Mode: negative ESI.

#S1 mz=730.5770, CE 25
281.2495 (100) C18H33O2-
267.2339 (39) C17H31O2-
255.2337 (31) C16H31O2-
730.5663 (30)
253.2179 (15) C16H29O2-
283.2643 (14) C18H35O2-
282.2530 (9)
269.2502 (9) C17H33O2-
466.3344 (5)
295.2643 (3)
Result: The ion is C41H81NO7P-. Likely class: Glycerophospholipids. Confidence 0.99. Retention 698 s.

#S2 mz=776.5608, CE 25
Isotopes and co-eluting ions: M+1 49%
329.2497 (100) C22H33O2-
776.5622 (22) C45H79NO7P- (precursor)
255.2338 (20) C16H31O2-
464.3163 (13) C23H47NO6P-
716.5629 (9)
285.2592 (7) C21H33-
446.3040 (5) C23H45NO5P-
269.2505 (5)
303.2340 (4) C20H31O2-
Result: Likely formula C45H80NO7P ([M-H]-, ion C45H79NO7P-). Likely class: Glycerophospholipids. Confidence 0.97. Retention 697 s.

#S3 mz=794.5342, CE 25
331.2655 (100) C22H35O2-
281.2495 (63) C18H33O2-
283.2654 (35) C18H35O2-
726.5468 (20) C41H77NO7P- (CHNaO2 lost)
305.2502 (19) C20H33O2-
333.2829 (18)
307.2659 (14) C20H35O2-
462.2983 (6) C21H46NNaO6P-
480.3174 (6)
140.0116 (6)
281.2826 (4)
303.2349 (4)
309.2803 (4)
78.9579 (3)
Result: [M-H+HCOONa]- of PE O-36:3, C41H78NO7P. Another ion of the same compound would help confirm this. Confidence 0.90. Retention 700 s.

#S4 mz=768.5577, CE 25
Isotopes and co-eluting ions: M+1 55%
305.2496 (100) C20H33O2-
281.2495 (49) C18H33O2-
283.2652 (32) C18H35O2-
700.5304 (16) C39H75NO7P- (C4H4O lost)
768.5568 (16) C43H79NO8P- (precursor)
307.2655 (7) C20H35O2-
255.2338 (6) C16H31O2-
480.3094 (5)
436.2865 (4)
140.0114 (4)
333.2819 (3)
Result: [M-H]- of PE 18:0_20:3, C43H80NO8P (rule-based lipid annotation). Chain lengths come from the fragments; sn-positions and double-bond positions are open. Retention 691 s.

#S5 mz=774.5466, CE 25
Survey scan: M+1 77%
327.2346 (100) C22H31O2-
283.2421 (42)
464.3169 (33) C23H47NO6P-
405.2787 (26) C21H42O5P-
281.2503 (21) C18H33O2-
255.2344 (17) C16H31O2-
282.2539 (17)
310.2856 (15)
256.2378 (13)
687.5354 (12)
229.1974 (9) C17H25-
311.2890 (9)
446.3031 (7)
284.2702 (7)
140.0120 (6) C2H7NO4P-
78.9582 (6)
313.7329 (6)
383.3418 (5)
439.0661 (5)
244.7214 (5)
186.0705 (5)
394.1921 (5)
249.1917 (5)
96.8812 (4)
161.7975 (4)
Result: Likely formula C45H78NO7P ([M-H]-, ion C45H77NO7P-). Likely class: Glycerophospholipids. Confidence 0.92. Retention 691 s.

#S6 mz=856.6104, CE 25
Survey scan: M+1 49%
305.2497 (100) C20H33O2-
796.5894 (32) C45H83NO8P- (C2H4O2 lost)
283.2654 (32) C18H35O2-
508.3426 (7) C25H51NO7P-
281.2495 (5) C18H33O2-
Result: Lipid: PC 18:0_20:3 (C46H86NO8P, [M+HCOO]-). Double-bond positions are not determined. Retention 692 s.

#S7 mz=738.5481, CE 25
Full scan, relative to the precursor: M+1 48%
305.2495 (100) C20H33O2-
738.5434 (20) C42H77NO7P- (precursor)
319.2663 (18)
450.3001 (11) C22H45NO6P-
291.2339 (10) C19H31O2-
301.9507 (7)
293.2505 (6)
148.0063 (4)
504.0878 (4)
586.5282 (4)
200.7836 (4)
529.3588 (4)
137.9499 (3)
Result: Likely formula C42H78NO7P ([M-H]-, ion C42H77NO7P-). Likely class: Glycerophospholipids. Confidence 0.96. Retention 701 s.

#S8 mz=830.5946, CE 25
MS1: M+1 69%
281.2496 (100) C18H33O2-
770.5794 (24)
520.2393 (14)
355.2650 (9) C24H35O2-
411.2092 (6)
279.2335 (6) C18H31O2-
168.0430 (5) C4H11NO4P-
255.2328 (4) C16H31O2-
Result: Likely formula C44H84NO8P ([M+HCOO]-, ion C45H85NO10P-). Likely class: Glycerophospholipids. Confidence 0.94. Retention 691 s.

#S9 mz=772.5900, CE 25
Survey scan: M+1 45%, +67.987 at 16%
255.2337 (100) C16H31O2-
309.2809 (57) C20H37O2-
281.2495 (27) C18H33O2-
772.5888 (21) C43H83NO8P- (precursor)
283.2654 (8) C18H35O2-
168.0426 (4)
534.3580 (4)
Result: Likely formula C43H84NO8P ([M-H]-, ion C43H83NO8P-). Likely class: Glycerophospholipids. Confidence 0.95. Retention 692 s.

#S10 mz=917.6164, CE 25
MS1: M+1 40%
917.6154 (100) C49H90O13P- (precursor)
241.0122 (28) C6H10O8P-
335.2973 (25) C22H39O2-
283.2655 (19) C18H35O2-
337.3122 (13) C22H41O2-
419.2579 (11) C21H40O6P-
281.2496 (10) C18H33O2-
152.9950 (9)
581.3111 (8) C27H50O11P-
223.0018 (7) C6H8O7P-
78.9580 (5)
417.2437 (5) C28H33O3-
297.0383 (4) C9H14O9P-
89.0232 (4)
579.2911 (3)
309.2816 (3) C20H37O2-
101.0238 (3) C4H5O3-
640.5353 (2)
311.2953 (2)
259.0215 (2)
471.2903 (2) C25H44O6P-
113.0230 (2)
175.1176 (2)
390.0656 (2)
234.8918 (2)
Result: Fragments are those of a phosphatidylinositol. Mass fits PI 40:2, C49H91O13P, as [M-H]-. Retention 695 s.

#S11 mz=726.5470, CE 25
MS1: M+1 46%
281.2495 (100) C18H33O2-
726.5466 (15) C41H77NO7P- (precursor)
462.3010 (8) C23H45NO6P-
307.2656 (4)
Result: [M-H]- of PE O-36:3, C41H78NO7P. Confidence 0.98. Retention 697 s.

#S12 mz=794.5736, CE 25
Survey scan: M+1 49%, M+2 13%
281.2495 (100) C18H33O2-
331.2654 (53) C22H35O2-
726.5472 (28) C41H77NO7P- (C4H4O lost)
333.2810 (25) C22H37O2-
283.2651 (20) C18H35O2-
305.2497 (19) C20H33O2-
794.5741 (16) C45H81NO8P- (precursor)
462.3027 (8)
307.2659 (5) C20H35O2-
309.2807 (5) C20H37O2-
196.0380 (3)
444.2885 (3)
140.0116 (3)
Result: phosphatidylethanolamine; PE 40:4; C45H82NO8P; [M-H]-. Retention 697 s.

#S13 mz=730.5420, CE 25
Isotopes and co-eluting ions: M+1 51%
281.2496 (100) C18H33O2-
267.2338 (67) C17H31O2-
730.5479 (28) C40H77NO8P- (precursor)
269.2495 (23) C17H33O2-
283.2649 (22) C18H35O2-
255.2337 (19) C16H31O2-
253.2178 (12) C16H29O2-
295.2653 (7) C19H35O2-
466.2894 (3)
Result: Lipid: PE 35:1 (C40H78NO8P, [M-H]-). Sum composition; the individual chains are not resolved. Retention 693 s.

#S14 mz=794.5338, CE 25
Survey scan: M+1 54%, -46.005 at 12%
281.2496 (100) C18H33O2-
333.2813 (28) C22H37O2-
726.5483 (24) C41H77NO7P- (CHNaO2 lost)
305.2494 (16) C20H33O2-
462.3005 (6) C23H45NO6P-
309.2810 (6) C20H37O2-
331.2652 (4)
140.0113 (3)
359.2979 (3)
Result: The ion is C42H78NNaO9P-. Likely class: Glycerophospholipids. Another ion of the same compound would help confirm this. Confidence 0.95. Retention 692 s.

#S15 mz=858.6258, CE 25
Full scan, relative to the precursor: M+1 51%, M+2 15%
281.2495 (100) C18H33O2-
309.2810 (47) C20H37O2-
798.6051 (44) C45H85NO8P- (C2H4O2 lost)
534.3571 (4)
Result: Lipid: PC 18:1_20:1 (C46H88NO8P, [M+HCOO]-). Double-bond positions are not determined. Retention 699 s.

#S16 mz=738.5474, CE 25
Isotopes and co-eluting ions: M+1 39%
305.2496 (100) C20H33O2-
319.2652 (85) C21H35O2-
738.5475 (26) C42H77NO7P- (precursor)
450.3009 (9) C22H45NO6P-
436.2826 (9)
293.2502 (6) C19H33O2-
140.0115 (3)
Result: Likely formula C42H78NO7P ([M-H]-, ion C42H77NO7P-). Likely class: Glycerophospholipids. Confidence 0.96. Retention 693 s.

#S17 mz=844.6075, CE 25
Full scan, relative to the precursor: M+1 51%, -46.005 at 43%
293.2498 (100) C19H33O2-
784.5901 (57) C44H83NO8P- (C2H4O2 lost)
329.2498 (34) C22H33O2-
283.2652 (32) C18H35O2-
281.2498 (29) C18H33O2-
307.2646 (17) C20H35O2-
776.5627 (14) C45H79NO7P- (CH8O3 lost)
295.2654 (11) C19H35O2-
279.2344 (6) C18H31O2-
168.0425 (5)
308.2701 (5)
508.3411 (5) C25H51NO7P-
112.9846 (4)
267.2350 (4)
269.2512 (3)
253.2180 (3)
Result: Level 3: PC 18:0_19:2 | C45H86NO8P | [M+HCOO]-. Chain lengths come from the fragments; sn-positions and double-bond positions are open. Retention 696 s.

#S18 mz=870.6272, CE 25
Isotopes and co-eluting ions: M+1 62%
810.6047 (100) C46H85NO8P- (C2H4O2 lost)
293.2495 (87) C19H33O2-
307.2650 (49) C20H35O2-
281.2487 (46) C18H33O2-
321.2818 (42)
309.2822 (40)
295.2658 (35) C19H35O2-
347.2976 (33)
301.9038 (26)
255.2328 (18) C16H31O2-
305.2501 (16) C20H33O2-
112.9847 (16)
319.2660 (15) C21H35O2-
279.2346 (14) C18H31O2-
267.2345 (9) C17H31O2-
224.0687 (9)
333.2818 (9) C22H37O2-
163.9312 (9)
97.9096 (8)
154.9893 (7)
Result: PC 39:3, C47H88NO8P, [M+HCOO]-; phosphatidylcholine by its class-specific fragments. Retention 694 s.

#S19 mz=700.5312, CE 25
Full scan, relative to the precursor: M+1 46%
281.2495 (100) C18H33O2-
700.5323 (18) C39H75NO7P- (precursor)
253.2179 (14) C16H29O2-
255.2341 (9) C16H31O2-
436.2845 (7) C21H43NO6P-
Result: The ion is C39H75NO7P-. Likely class: Glycerophospholipids. Confidence 1.00. Retention 696 s.

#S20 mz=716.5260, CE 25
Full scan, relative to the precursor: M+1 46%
281.2496 (100) C18H33O2-
255.2338 (88) C16H31O2-
253.2183 (37) C16H29O2-
269.2498 (22) C17H33O2-
283.2651 (9) C18H35O2-
241.2179 (6) C15H29O2-
267.2339 (4) C17H31O2-
478.3341 (4)
Result: phosphatidylethanolamine; PE 16:0_18:1; C39H76NO8P; [M-H]-. Chain lengths come from the fragments; sn-positions and double-bond positions are open. Retention 692 s.

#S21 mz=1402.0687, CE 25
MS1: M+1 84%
281.2494 (100) C18H33O2-
700.5311 (44)
253.2178 (10) C16H29O2-
255.2337 (9) C16H31O2-
436.2850 (7) C21H43NO6P-
418.2756 (3)
Result: The ion is C78H151N2O14P2-. Likely class: Glycerophospholipids. Another ion of the same compound would help confirm this. Confidence 0.98. Retention 694 s.

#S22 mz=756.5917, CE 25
281.2495 (100) C18H33O2-
295.2651 (51) C19H35O2-
279.2338 (16) C18H31O2-
307.2653 (15) C20H35O2-
267.2337 (10) C17H31O2-
309.2806 (4)
492.3032 (3)
140.0114 (3)
Result: Likely formula C43H84NO7P ([M-H]-, ion C43H83NO7P-). Likely class: Glycerophospholipids. Confidence 0.94. Retention 692 s.

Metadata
Species: Homo sapiens
MS platform: ABI Sciex 6600 TripleTOF
Study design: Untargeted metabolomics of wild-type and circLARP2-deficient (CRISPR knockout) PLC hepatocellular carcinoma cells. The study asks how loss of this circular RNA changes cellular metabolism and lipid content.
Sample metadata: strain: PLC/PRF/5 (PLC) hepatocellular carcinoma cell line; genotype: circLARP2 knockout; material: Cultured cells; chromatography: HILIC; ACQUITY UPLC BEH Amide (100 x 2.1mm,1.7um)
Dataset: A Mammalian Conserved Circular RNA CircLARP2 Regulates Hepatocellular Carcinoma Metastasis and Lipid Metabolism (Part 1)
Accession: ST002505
